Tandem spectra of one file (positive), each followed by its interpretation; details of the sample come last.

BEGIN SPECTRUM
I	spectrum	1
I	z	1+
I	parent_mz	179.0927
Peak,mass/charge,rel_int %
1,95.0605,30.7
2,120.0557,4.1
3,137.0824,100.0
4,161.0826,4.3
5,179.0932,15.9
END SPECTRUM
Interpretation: Ion C8H11N4O+, likely [M+H]+ of C8H10N4O; structure open. Retention time: 9 s.
Peak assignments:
- 95.0605: C5H7N2+ (loss of C3H4N2O)
- 120.0557: C6H6N3+ (loss of C2H5NO)
- 137.0824: C6H9N4+ (loss of C2H2O)
- 161.0826: C8H9N4+ (loss of H2O)
- 179.0932: C8H11N4O+ precursor

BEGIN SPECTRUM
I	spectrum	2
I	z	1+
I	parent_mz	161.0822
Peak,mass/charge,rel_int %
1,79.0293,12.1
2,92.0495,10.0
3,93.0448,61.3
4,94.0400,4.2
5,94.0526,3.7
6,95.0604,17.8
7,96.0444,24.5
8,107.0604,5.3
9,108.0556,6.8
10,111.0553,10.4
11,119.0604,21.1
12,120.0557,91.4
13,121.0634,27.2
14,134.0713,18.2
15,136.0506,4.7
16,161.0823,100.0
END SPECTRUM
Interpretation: Ion formula C8H9N4+; adduct and structure open. Retention time: 24 s.
Peak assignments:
- 79.0293: C4H3N2+ (loss of C4H6N2)
- 92.0495: C6H6N+ (loss of C2H3N3)
- 93.0448: C5H5N2+ (loss of C3H4N2)
- 94.0400: C4H4N3+ (loss of C4H5N)
- 95.0604: C5H7N2+ (loss of C3H2N2)
- 107.0604: C6H7N2+ (loss of C2H2N2)
- 108.0556: C5H6N3+ (loss of C3H3N)
- 119.0604: C7H7N2+ (loss of CH2N2)
- 120.0557: C6H6N3+ (loss of C2H3N)
- 121.0634: C6H7N3+•
- 134.0713: C7H8N3+ (loss of HCN)
- 161.0823: C8H9N4+ precursor

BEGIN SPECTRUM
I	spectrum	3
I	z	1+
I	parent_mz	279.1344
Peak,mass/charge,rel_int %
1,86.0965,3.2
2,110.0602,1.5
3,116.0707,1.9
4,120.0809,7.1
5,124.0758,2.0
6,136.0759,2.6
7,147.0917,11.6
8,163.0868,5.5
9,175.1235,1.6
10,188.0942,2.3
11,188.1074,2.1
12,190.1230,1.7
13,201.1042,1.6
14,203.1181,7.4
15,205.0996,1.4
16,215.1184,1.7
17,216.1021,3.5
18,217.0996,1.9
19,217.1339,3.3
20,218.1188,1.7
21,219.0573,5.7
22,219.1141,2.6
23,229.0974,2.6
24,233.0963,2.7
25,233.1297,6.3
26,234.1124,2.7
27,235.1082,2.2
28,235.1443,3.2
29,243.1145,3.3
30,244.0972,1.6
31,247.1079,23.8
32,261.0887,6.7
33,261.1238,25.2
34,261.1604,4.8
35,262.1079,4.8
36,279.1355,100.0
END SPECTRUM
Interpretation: Ion formula C14H19N2O4+; adduct and structure open. Retention time: 43 s.
Peak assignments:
- 86.0965: C5H12N+
- 110.0602: C6H8NO+
- 116.0707: C5H10NO2+
- 120.0809: C8H10N+
- 124.0758: C7H10NO+
- 136.0759: C8H10NO+
- 147.0917: C9H11N2+
- 163.0868: C9H11N2O+
- 175.1235: C11H15N2+
- 188.1074: C12H14NO+ (loss of C2H5NO3)
- 190.1230: C12H16NO+ (loss of C2H3NO3)
- 203.1181: C12H15N2O+ (loss of C2H4O3)
- 215.1184: C13H15N2O+ (loss of CH2O2 + H2O)
- 216.1021: C13H14NO2+ (loss of CH5NO2)
- 217.1339: C13H17N2O+ (loss of CH2O3)
- 218.1188: C13H16NO2+ (loss of CH3NO2)
- 219.1141: C12H15N2O2+ (loss of C2H4O2)
- 229.0974: C13H13N2O2+ (loss of CH6O2)
- 233.1297: C13H17N2O2+ (loss of CH2O2)
- 234.1124: C13H16NO3+ (loss of CH3NO)
- 235.1082: C12H15N2O3+ (loss of C2H4O)
- 235.1443: C13H19N2O2+ (loss of CO2)
- 244.0972: C14H14NO3+ (loss of H2O + NH3)
- 247.1079: C13H15N2O3+ (loss of CH4O)
- 261.1238: C14H17N2O3+ (loss of H2O)
- 262.1079: C14H16NO4+ (loss of NH3)
- 279.1355: C14H19N2O4+ precursor

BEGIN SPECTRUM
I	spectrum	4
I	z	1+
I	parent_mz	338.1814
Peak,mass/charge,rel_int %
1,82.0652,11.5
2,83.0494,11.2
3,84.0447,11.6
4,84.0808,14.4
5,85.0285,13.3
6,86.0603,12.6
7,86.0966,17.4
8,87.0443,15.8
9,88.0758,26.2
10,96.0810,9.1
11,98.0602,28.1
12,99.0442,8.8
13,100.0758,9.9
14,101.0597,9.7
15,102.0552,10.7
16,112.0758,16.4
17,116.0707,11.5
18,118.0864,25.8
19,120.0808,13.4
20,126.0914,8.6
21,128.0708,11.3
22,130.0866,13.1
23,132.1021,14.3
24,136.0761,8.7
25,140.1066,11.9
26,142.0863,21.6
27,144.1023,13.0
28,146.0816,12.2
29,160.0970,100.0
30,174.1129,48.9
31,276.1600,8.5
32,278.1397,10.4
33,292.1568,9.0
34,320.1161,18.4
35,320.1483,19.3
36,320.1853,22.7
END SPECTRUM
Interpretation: Ion C14H28NO8+, likely [M+H]+ of C14H27NO8; structure open. Retention time: 34 s.
Peak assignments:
- 82.0652: C5H8N+
- 83.0494: C5H7O+
- 84.0447: C4H6NO+
- 84.0808: C5H10N+
- 85.0285: C4H5O2+
- 86.0603: C4H8NO+
- 86.0966: C5H12N+
- 87.0443: C4H7O2+
- 88.0758: C4H10NO+
- 96.0810: C6H10N+
- 98.0602: C5H8NO+
- 99.0442: C5H7O2+
- 100.0758: C5H10NO+
- 101.0597: C5H9O2+
- 102.0552: C4H8NO2+
- 112.0758: C6H10NO+
- 116.0707: C5H10NO2+
- 118.0864: C5H12NO2+
- 120.0808: C8H10N+
- 126.0914: C7H12NO+
- 128.0708: C6H10NO2+
- 130.0866: C6H12NO2+
- 132.1021: C6H14NO2+
- 136.0761: C8H10NO+
- 140.1066: C8H14NO+
- 142.0863: C7H12NO2+
- 144.1023: C7H14NO2+
- 146.0816: C6H12NO3+
- 160.0970: C7H14NO3+
- 174.1129: C8H16NO3+

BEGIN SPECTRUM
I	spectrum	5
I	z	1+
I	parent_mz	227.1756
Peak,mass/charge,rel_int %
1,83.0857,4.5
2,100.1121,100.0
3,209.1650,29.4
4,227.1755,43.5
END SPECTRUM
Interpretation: Ion formula C12H23N2O2+; adduct and structure open. Retention time: 38 s.
Peak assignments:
- 83.0857: C6H11+
- 100.1121: C6H14N+
- 209.1650: C12H21N2O+ (loss of H2O)
- 227.1755: C12H23N2O2+ precursor

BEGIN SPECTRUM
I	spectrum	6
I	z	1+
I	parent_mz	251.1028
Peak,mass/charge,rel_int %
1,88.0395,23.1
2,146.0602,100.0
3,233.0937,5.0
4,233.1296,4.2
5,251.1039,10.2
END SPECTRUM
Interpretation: Ion C12H15N2O4+, likely [M+H]+ of C12H14N2O4; structure open. Retention time: 46 s.
Peak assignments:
- 88.0395: C3H6NO2+
- 146.0602: C9H8NO+
- 251.1039: C12H15N2O4+ precursor
Chance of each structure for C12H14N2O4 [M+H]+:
- COC(=O)C(N)CC1(O)C(=O)Nc2ccccc21 (in silico) 0.10
- not listed 0.90

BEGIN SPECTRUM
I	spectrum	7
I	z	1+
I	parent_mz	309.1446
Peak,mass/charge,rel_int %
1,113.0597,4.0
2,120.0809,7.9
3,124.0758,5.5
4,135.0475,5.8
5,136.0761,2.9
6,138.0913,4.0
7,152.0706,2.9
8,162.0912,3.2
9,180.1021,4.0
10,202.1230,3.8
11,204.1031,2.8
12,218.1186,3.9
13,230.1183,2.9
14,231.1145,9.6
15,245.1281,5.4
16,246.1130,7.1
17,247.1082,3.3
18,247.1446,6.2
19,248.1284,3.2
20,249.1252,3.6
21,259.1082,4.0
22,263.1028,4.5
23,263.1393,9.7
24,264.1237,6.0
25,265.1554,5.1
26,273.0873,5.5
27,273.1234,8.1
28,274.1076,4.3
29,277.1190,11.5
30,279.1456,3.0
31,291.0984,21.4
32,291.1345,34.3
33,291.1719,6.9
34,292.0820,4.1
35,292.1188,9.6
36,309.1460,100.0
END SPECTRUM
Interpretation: Ion formula C15H21N2O5+; adduct and structure open. Retention time: 44 s.
Peak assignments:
- 113.0597: C6H9O2+
- 120.0809: C8H10N+
- 124.0758: C7H10NO+
- 136.0761: C8H10NO+
- 138.0913: C8H12NO+
- 152.0706: C8H10NO2+
- 162.0912: C10H12NO+
- 180.1021: C10H14NO2+
- 202.1230: C13H16NO+
- 204.1031: C12H14NO2+
- 218.1186: C13H16NO2+ (loss of C2H5NO3)
- 230.1183: C14H16NO2+ (loss of CH5NO3)
- 245.1281: C14H17N2O2+ (loss of CH2O2 + H2O)
- 246.1130: C14H16NO3+ (loss of CH5NO2)
- 247.1082: C13H15N2O3+ (loss of C2H6O2)
- 247.1446: C14H19N2O2+ (loss of CH2O3)
- 248.1284: C14H18NO3+ (loss of CH3NO2)
- 259.1082: C14H15N2O3+ (loss of CH6O2)
- 263.1028: C13H15N2O4+ (loss of C2H6O)
- 263.1393: C14H19N2O3+ (loss of CH2O2)
- 264.1237: C14H18NO4+ (loss of CH3NO)
- 265.1554: C14H21N2O3+ (loss of CO2)
- 273.1234: C15H17N2O3+ (loss of 2 H2O)
- 274.1076: C15H16NO4+ (loss of H2O + NH3)
- 277.1190: C14H17N2O4+ (loss of CH4O)
- 291.1345: C15H19N2O4+ (loss of H2O)
- 292.1188: C15H18NO5+ (loss of NH3)
- 309.1460: C15H21N2O5+ precursor

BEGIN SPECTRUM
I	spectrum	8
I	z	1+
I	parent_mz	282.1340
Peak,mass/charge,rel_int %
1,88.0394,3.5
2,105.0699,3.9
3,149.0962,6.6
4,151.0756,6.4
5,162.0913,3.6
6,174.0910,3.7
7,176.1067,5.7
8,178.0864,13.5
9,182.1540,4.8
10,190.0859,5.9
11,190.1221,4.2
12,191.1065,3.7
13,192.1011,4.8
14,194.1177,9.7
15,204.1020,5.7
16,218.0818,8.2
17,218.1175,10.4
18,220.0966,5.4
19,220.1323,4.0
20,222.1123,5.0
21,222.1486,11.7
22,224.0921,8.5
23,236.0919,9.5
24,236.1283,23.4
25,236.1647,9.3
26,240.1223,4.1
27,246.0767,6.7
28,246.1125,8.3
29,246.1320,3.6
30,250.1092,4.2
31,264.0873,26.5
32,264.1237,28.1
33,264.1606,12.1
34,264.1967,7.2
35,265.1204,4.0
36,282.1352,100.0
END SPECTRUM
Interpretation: Ion C14H20NO5+, likely [M+H]+ of C14H19NO5; structure open. Retention time: 44 s.
Peak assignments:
- 88.0394: C3H6NO2+
- 105.0699: C8H9+
- 149.0962: C10H13O+
- 151.0756: C9H11O2+
- 162.0913: C10H12NO+
- 174.0910: C11H12NO+
- 176.1067: C11H14NO+
- 178.0864: C10H12NO2+
- 182.1540: C11H20NO+ (loss of C3O4)
- 190.0859: C11H12NO2+ (loss of C3H8O3)
- 190.1221: C12H16NO+ (loss of C2H4O4)
- 191.1065: C12H15O2+ (loss of C2H5NO3)
- 194.1177: C11H16NO2+ (loss of C3H4O3)
- 204.1020: C12H14NO2+ (loss of C2H6O3)
- 218.0818: C12H12NO3+ (loss of C2H8O2)
- 218.1175: C13H16NO2+ (loss of CH2O2 + H2O)
- 220.0966: C12H14NO3+ (loss of C2H6O2)
- 222.1123: C12H16NO3+ (loss of C2H4O2)
- 224.0921: C11H14NO4+ (loss of C3H6O)
- 236.0919: C12H14NO4+ (loss of C2H6O)
- 236.1283: C13H18NO3+ (loss of CH2O2)
- 246.1125: C14H16NO3+ (loss of 2 H2O)
- 264.1237: C14H18NO4+ (loss of H2O)
- 282.1352: C14H20NO5+ precursor

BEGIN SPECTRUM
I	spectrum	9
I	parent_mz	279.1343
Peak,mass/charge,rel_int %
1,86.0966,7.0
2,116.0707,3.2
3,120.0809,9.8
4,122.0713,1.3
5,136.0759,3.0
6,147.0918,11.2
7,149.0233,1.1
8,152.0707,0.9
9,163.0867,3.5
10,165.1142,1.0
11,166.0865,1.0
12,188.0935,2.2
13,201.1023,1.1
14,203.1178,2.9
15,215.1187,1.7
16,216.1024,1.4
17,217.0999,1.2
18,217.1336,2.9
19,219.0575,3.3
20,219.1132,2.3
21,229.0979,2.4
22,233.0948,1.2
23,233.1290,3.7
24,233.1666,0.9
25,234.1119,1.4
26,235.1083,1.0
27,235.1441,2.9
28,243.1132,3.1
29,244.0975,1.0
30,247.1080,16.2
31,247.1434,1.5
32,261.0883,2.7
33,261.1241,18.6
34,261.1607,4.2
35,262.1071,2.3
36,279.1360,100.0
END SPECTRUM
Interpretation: No annotation. Retention time: 35 s.

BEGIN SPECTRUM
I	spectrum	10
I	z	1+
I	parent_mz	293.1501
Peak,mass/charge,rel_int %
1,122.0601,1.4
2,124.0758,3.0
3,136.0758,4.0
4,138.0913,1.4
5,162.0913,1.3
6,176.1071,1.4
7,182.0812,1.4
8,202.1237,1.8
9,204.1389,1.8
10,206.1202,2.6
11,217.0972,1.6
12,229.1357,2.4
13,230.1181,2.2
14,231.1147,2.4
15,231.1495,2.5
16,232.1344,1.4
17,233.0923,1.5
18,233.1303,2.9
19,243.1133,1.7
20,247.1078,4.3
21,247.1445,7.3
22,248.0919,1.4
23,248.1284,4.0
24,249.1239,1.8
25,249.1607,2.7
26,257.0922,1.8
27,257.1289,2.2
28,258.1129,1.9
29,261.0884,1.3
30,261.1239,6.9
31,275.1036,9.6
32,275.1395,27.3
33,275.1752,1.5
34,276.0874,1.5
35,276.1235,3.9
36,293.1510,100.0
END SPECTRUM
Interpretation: Ion formula C15H21N2O4+; adduct and structure open. Retention time: 44 s.
Peak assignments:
- 122.0601: C7H8NO+
- 124.0758: C7H10NO+
- 136.0758: C8H10NO+
- 138.0913: C8H12NO+
- 162.0913: C10H12NO+
- 176.1071: C11H14NO+
- 182.0812: C9H12NO3+
- 202.1237: C13H16NO+ (loss of C2H5NO3)
- 204.1389: C13H18NO+ (loss of C2H3NO3)
- 217.0972: C12H13N2O2+ (loss of C3H8O2)
- 230.1181: C14H16NO2+ (loss of CH5NO2)
- 231.1495: C14H19N2O+ (loss of CH2O3)
- 232.1344: C14H18NO2+ (loss of CH3NO2)
- 233.0923: C12H13N2O3+ (loss of C3H8O)
- 243.1133: C14H15N2O2+ (loss of CH6O2)
- 247.1078: C13H15N2O3+ (loss of C2H6O)
- 247.1445: C14H19N2O2+ (loss of CH2O2)
- 248.0919: C13H14NO4+ (loss of C2H7N)
- 248.1284: C14H18NO3+ (loss of CH3NO)
- 249.1239: C13H17N2O3+ (loss of C2H4O)
- 249.1607: C14H21N2O2+ (loss of CO2)
- 257.1289: C15H17N2O2+ (loss of 2 H2O)
- 258.1129: C15H16NO3+ (loss of H2O + NH3)
- 261.1239: C14H17N2O3+ (loss of CH4O)
- 275.1395: C15H19N2O3+ (loss of H2O)
- 276.1235: C15H18NO4+ (loss of NH3)
- 293.1510: C15H21N2O4+ precursor

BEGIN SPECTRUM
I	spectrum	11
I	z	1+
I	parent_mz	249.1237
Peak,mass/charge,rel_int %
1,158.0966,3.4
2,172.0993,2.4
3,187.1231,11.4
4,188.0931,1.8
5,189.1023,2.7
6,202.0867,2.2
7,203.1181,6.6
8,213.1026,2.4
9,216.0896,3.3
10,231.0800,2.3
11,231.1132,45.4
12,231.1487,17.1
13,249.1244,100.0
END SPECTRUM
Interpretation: Ion formula C13H17N2O3+; adduct and structure open. Retention time: 34 s.
Peak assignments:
- 158.0966: C11H12N+ (loss of C2H5NO3)
- 187.1231: C12H15N2+ (loss of CH2O3)
- 189.1023: C11H13N2O+ (loss of C2H4O2)
- 202.0867: C12H12NO2+ (loss of CH5NO)
- 203.1181: C12H15N2O+ (loss of CH2O2)
- 213.1026: C13H13N2O+ (loss of 2 H2O)
- 231.1132: C13H15N2O2+ (loss of H2O)
- 249.1244: C13H17N2O3+ precursor

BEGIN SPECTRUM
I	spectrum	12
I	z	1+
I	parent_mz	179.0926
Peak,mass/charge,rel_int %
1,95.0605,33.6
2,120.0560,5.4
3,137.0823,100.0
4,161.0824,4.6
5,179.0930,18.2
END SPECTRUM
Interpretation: Ion C8H11N4O+, likely [M+H]+ of C8H10N4O; structure open. Retention time: 29 s.
Peak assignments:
- 95.0605: C5H7N2+ (loss of C3H4N2O)
- 120.0560: C6H6N3+ (loss of C2H5NO)
- 137.0823: C6H9N4+ (loss of C2H2O)
- 161.0824: C8H9N4+ (loss of H2O)
- 179.0930: C8H11N4O+ precursor

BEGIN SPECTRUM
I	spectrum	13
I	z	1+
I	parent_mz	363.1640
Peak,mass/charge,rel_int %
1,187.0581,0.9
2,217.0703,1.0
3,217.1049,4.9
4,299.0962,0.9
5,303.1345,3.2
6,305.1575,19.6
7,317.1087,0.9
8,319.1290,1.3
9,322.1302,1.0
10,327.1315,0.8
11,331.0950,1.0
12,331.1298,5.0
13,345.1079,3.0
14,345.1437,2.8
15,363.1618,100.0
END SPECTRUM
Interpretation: Unknown. Retention time: 38 s.

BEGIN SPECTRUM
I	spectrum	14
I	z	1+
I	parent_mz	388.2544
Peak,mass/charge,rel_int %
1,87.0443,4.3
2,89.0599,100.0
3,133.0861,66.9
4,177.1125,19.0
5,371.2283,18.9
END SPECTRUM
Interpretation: Best structure, with high confidence: Octaethylene glycol, OCCOCCOCCOCCOCCOCCOCCOCCO (C16H34O9, [M+NH4]+). Retention time: 45 s.
Peak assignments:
- 87.0443: C4H7O2+
- 89.0599: C4H9O2+
- 133.0861: C6H13O3+
- 177.1125: C8H17O4+
- 371.2283: C16H35O9+ (loss of NH3)
Chance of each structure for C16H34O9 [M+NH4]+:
- Octaethylene glycol, OCCOCCOCCOCCOCCOCCOCCOCCO 0.91
- not listed 0.09

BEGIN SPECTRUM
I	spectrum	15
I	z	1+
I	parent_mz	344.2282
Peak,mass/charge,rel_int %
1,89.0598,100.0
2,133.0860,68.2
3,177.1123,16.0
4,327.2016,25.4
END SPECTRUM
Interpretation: Best structure, with high confidence: heptaethylene glycol, OCCOCCOCCOCCOCCOCCOCCO (C14H30O8, [M+NH4]+). Retention time: 45 s.
Peak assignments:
- 89.0598: C4H9O2+
- 133.0860: C6H13O3+
- 177.1123: C8H17O4+
- 327.2016: C14H31O8+ (loss of NH3)
Chance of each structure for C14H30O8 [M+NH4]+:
- heptaethylene glycol, OCCOCCOCCOCCOCCOCCOCCO 0.96
- not listed 0.04

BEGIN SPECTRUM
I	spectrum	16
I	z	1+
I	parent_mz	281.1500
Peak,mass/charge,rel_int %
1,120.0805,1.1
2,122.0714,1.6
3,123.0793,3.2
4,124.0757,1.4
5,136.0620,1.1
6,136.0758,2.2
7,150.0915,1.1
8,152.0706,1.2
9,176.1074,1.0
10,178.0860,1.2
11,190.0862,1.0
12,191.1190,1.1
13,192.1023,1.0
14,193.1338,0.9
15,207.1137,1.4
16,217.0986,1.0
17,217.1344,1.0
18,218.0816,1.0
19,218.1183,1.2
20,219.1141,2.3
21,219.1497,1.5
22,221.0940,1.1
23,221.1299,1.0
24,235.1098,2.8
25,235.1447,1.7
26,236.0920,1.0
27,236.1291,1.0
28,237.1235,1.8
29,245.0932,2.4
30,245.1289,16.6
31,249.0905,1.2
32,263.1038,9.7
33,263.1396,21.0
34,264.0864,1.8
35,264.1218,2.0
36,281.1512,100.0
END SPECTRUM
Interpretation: Ion formula C14H21N2O4+; adduct and structure open. Retention time: 40 s.
Peak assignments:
- 120.0805: C8H10N+
- 124.0757: C7H10NO+
- 136.0758: C8H10NO+
- 150.0915: C9H12NO+
- 152.0706: C8H10NO2+
- 176.1074: C11H14NO+
- 178.0860: C10H12NO2+
- 190.0862: C11H12NO2+ (loss of C3H9NO2)
- 191.1190: C11H15N2O+ (loss of C3H6O3)
- 192.1023: C11H14NO2+ (loss of C3H7NO2)
- 193.1338: C11H17N2O+ (loss of C3H4O3)
- 207.1137: C11H15N2O2+ (loss of C3H6O2)
- 217.1344: C13H17N2O+ (loss of CH2O2 + H2O)
- 218.0816: C12H12NO3+ (loss of C2H9NO)
- 218.1183: C13H16NO2+ (loss of CH5NO2)
- 219.1141: C12H15N2O2+ (loss of C2H6O2)
- 219.1497: C13H19N2O+ (loss of CH2O3)
- 235.1447: C13H19N2O2+ (loss of CH2O2)
- 236.0920: C12H14NO4+ (loss of C2H7N)
- 236.1291: C13H18NO3+ (loss of CH3NO)
- 237.1235: C12H17N2O3+ (loss of C2H4O)
- 245.1289: C14H17N2O2+ (loss of 2 H2O)
- 263.1396: C14H19N2O3+ (loss of H2O)
- 281.1512: C14H21N2O4+ precursor
Chance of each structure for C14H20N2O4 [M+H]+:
- NCCCC(NC(Cc1ccccc1)C(=O)O)C(=O)O 0.15
- 2,5-bis(propylamino)terephthalic acid, CCCNc1cc(C(=O)O)c(NCCC)cc1C(=O)O 0.09
- not listed 0.76

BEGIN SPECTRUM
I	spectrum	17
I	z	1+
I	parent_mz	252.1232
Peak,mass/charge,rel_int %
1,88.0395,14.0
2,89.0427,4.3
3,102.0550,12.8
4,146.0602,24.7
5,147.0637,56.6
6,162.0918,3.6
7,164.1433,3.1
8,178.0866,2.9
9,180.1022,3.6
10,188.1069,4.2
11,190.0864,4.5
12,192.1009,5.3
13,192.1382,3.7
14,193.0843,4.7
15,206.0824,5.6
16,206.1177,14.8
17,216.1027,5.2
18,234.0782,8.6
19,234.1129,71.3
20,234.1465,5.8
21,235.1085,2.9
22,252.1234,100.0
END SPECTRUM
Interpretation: Ion C13H18NO4+, likely [M+H]+ of C13H17NO4; structure open. Retention time: 41 s.
Peak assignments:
- 88.0395: C3H6NO2+
- 102.0550: C4H8NO2+
- 146.0602: C9H8NO+
- 162.0918: C10H12NO+ (loss of C3H6O3)
- 164.1433: C11H18N+ (loss of C2O4)
- 178.0866: C10H12NO2+ (loss of C3H6O2)
- 180.1022: C10H14NO2+ (loss of C3H4O2)
- 188.1069: C12H14NO+ (loss of CH2O2 + H2O)
- 190.0864: C11H12NO2+ (loss of C2H6O2)
- 206.0824: C11H12NO3+ (loss of C2H6O)
- 206.1177: C12H16NO2+ (loss of CH2O2)
- 216.1027: C13H14NO2+ (loss of 2 H2O)
- 234.1129: C13H16NO3+ (loss of H2O)
- 252.1234: C13H18NO4+ precursor

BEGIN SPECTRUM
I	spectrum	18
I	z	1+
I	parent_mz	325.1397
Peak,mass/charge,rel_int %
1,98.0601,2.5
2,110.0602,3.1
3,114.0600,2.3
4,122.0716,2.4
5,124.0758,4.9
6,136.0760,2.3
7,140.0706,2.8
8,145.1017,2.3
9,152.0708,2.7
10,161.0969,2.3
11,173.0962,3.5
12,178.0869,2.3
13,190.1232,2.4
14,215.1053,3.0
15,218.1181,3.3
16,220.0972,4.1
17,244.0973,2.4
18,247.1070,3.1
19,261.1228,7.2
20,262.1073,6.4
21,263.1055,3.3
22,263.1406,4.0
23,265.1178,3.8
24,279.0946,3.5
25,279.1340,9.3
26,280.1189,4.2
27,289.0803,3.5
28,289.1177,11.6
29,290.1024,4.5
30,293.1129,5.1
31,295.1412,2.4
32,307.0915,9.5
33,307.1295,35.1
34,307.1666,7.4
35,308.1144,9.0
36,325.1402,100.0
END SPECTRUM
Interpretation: Ion C15H21N2O6+, likely [M+H]+ of C15H20N2O6; structure open. Retention time: 39 s.
Peak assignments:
- 98.0601: C5H8NO+
- 110.0602: C6H8NO+
- 124.0758: C7H10NO+
- 136.0760: C8H10NO+
- 140.0706: C7H10NO2+
- 145.1017: C11H13+
- 152.0708: C8H10NO2+
- 161.0969: C11H13O+
- 173.0962: C12H13O+
- 178.0869: C10H12NO2+
- 190.1232: C12H16NO+
- 218.1181: C13H16NO2+
- 220.0972: C12H14NO3+
- 244.0973: C14H14NO3+ (loss of CH7NO3)
- 261.1228: C14H17N2O3+ (loss of CH2O2 + H2O)
- 262.1073: C14H16NO4+ (loss of CH5NO2)
- 265.1178: C13H17N2O4+ (loss of C2H4O2)
- 279.1340: C14H19N2O4+ (loss of CH2O2)
- 280.1189: C14H18NO5+ (loss of CH3NO)
- 289.1177: C15H17N2O4+ (loss of 2 H2O)
- 290.1024: C15H16NO5+ (loss of H2O + NH3)
- 293.1129: C14H17N2O5+ (loss of CH4O)
- 307.1295: C15H19N2O5+ (loss of H2O)
- 325.1402: C15H21N2O6+ precursor

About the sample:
Source given for the study: environmental samples
Mass spectrometer: Q Exactive
Preparation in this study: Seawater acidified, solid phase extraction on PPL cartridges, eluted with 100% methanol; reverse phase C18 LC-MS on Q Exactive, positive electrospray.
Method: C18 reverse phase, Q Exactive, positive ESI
Extract: solid phase extraction (PPL), methanol
Material: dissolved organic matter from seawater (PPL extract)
Title: Lab ETNP 2017 and 2018
Accession: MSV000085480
